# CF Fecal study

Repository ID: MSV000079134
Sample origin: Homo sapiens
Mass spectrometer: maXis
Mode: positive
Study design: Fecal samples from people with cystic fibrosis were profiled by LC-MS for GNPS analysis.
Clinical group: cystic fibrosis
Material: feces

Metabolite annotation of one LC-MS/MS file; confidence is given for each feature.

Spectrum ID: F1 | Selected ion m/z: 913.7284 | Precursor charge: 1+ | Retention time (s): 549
[109.101,249]
[135.117,313]
[149.133,281]
[163.147,942] "C12H19+"
[175.150,315]
[177.162,458]
[189.163,776] "C14H21+"
[191.180,4517] "C14H23+"
[192.182,623]
[201.164,305]
[203.179,3245] "C15H23+"
[204.183,400]
[205.195,854] "C15H25+"
[217.196,518] "C16H25+"
[221.189,323]
[231.211,479] "C17H27+"
[235.170,410] "C15H23O2+"
[247.169,402] "C16H23O2+"
[249.185,2294] "C16H25O2+"
[250.188,322]
[393.350,598] "C29H45+"
[411.363,3657] "C29H47O+"
[412.365,1333]
[439.358,10000] "C30H47O2+"
[440.361,2930]
[441.362,621]
[457.368,1359] "C30H49O3+"
[458.371,436]
Interpretation: Ion formula C60H97O6+; adduct and structure open. Estimated probability 0.96.

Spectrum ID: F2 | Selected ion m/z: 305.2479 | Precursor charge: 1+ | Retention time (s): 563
[91.053,694]
[105.069,797] "C8H9+"
[107.085,853] "C8H11+"
[119.085,2087] "C9H11+"
[121.101,1268] "C9H13+"
[131.084,706]
[133.101,950] "C10H13+"
[135.080,887] "C9H11O+"
[135.118,1405] "C10H15+"
[147.116,1172] "C11H15+"
[149.131,899]
[161.096,2507] "C11H13O+"
[163.150,870]
[167.105,706]
[171.118,728]
[191.176,825]
[193.121,728] "C12H17O2+"
[194.127,859]
[203.181,1274]
[207.138,1030] "C13H19O2+ loss of C7H14"
[221.153,2815] "C14H21O2+ loss of C6H12"
[235.169,842] "C15H23O2+ loss of C5H10"
[245.224,706]
[249.187,836]
[259.208,1229]
[269.225,1251]
[287.236,1854] "C20H31O+ loss of H2O"
[305.247,10000] "precursor"
Interpretation: Ion formula C20H33O2+; adduct and structure open. Estimated probability 1.00.

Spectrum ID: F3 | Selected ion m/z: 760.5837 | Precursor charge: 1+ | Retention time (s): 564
[184.073,10000] "C5H15NO4P+"
[185.077,804]
[306.282,756]
[457.227,518]
[760.588,4172] "precursor"
Interpretation: Ion C42H83NO8P+, likely [M+H]+ of C42H82NO8P; structure open. Likely class: Glycerophospholipids. Estimated probability 0.95.

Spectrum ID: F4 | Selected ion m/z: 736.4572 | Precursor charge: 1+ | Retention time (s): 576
[116.016,273]
[130.050,486] "C5H8NO3+"
[137.094,354]
[162.022,3162] "C5H8NO3S+"
[163.028,256]
[165.091,3538] "C10H13O2+"
[166.094,534]
[179.048,3984]
[180.051,266]
[184.073,2413] "C9H12O4+•"
[185.078,726]
[215.048,406]
[233.057,1704]
[234.064,456]
[245.059,449]
[291.066,361]
[297.280,572] "C19H37O2+"
[306.281,1182]
[308.091,10000]
[309.095,1260]
[310.088,503] "C18H16NO2S+"
[311.090,292]
[313.271,230]
[337.271,520]
[379.273,320]
[421.268,297]
[734.567,721]
[736.458,1438] "precursor"
Interpretation: Ion C39H66N3O8S+, likely [M+H]+ of C39H65N3O8S; structure open. Estimated probability 0.91.
Ranked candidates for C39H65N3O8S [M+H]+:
- Cc1c(C)c2c(c(C)c1O)CCC(C)(CCCC(C)CCCC(C)CCCC(C)(C)NC(CCC(=O)NC(CS)C(=O)NCC(=O)O)C(=O)O)O2 (in silico), p=0.11
- Cc1c(C)c2c(c(CSCC(NC(=O)CCC(N)C(=O)O)C(=O)N(C)C(=O)O)c1O)CCC(C)(CCCC(C)CCCC(C)CCCC(C)C)O2, p=0.04
- other, p=0.85

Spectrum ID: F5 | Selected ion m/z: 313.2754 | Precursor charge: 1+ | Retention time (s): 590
[109.101,494] "C8H13+"
[111.117,300]
[123.118,533] "C9H15+"
[133.101,485] "C10H13+"
[141.128,1797] "C9H17O+"
[147.116,324]
[161.132,358]
[163.147,331]
[165.128,487] "C11H17O+"
[175.148,391]
[179.144,444]
[179.180,424] "C13H23+"
[181.159,377]
[189.163,365]
[193.159,292]
[207.174,303]
[235.242,442] "C17H31+ loss of C2H6O3"
[245.227,2383] "C18H29+ loss of CH8O3"
[246.229,373]
[253.253,3416] "C17H33O+ loss of C2H4O2"
[254.257,414]
[263.238,2456] "C18H31O+ loss of CH6O2"
[264.241,431]
[281.249,3374]
[282.251,627]
[299.259,10000] "C18H35O3+ loss of CH2"
[300.262,1256]
[313.275,312] "precursor"
Interpretation: Ion C19H37O3+, likely [M+H]+ of C19H36O3; structure open. Likely class: Fatty Acyls. Estimated probability 0.93.
Ranked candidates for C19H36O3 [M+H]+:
- Methyl 10-oxooctadecanoate, CCCCCCCCC(=O)CCCCCCCCC(=O)OC, p=0.44
- other, p=0.56

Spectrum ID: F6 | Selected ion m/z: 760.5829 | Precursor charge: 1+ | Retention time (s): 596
[125.002,463]
[184.074,10000] "C5H15NO4P+"
[185.076,889]
[186.078,629]
[286.311,376]
[306.283,306]
[339.290,277]
[446.394,438]
[447.416,434]
[464.296,343]
[485.372,380]
[758.555,417]
[760.583,2661] "precursor"
Interpretation: PC 34:1, C42H82NO8P, [M+H]+; phosphatidylcholine by its class-specific fragments.

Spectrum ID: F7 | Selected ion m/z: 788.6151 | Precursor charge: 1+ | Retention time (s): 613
[124.999,355]
[152.008,172]
[184.074,10000] "C5H15NO4P+"
[185.076,541]
[321.275,170]
[473.420,175]
[601.520,303]
[784.587,185]
[785.560,236]
[786.602,384]
[788.614,2505] "precursor"
Interpretation: Fragments are those of a phosphatidylcholine. Mass fits PC 36:1, C44H86NO8P, as [M+H]+. Sum composition; the individual chains are not resolved.

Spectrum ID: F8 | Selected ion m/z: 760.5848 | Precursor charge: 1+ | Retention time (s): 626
[123.116,380]
[125.000,622] "C2H6O4P+"
[184.073,10000] "C5H15NO4P+"
[185.080,818]
[201.165,376]
[279.228,257]
[286.307,752]
[335.256,562] "C21H35O3+"
[760.580,2766] "precursor"
Interpretation: [M+H]+ of PC 34:1, C42H82NO8P (rule-based lipid annotation).
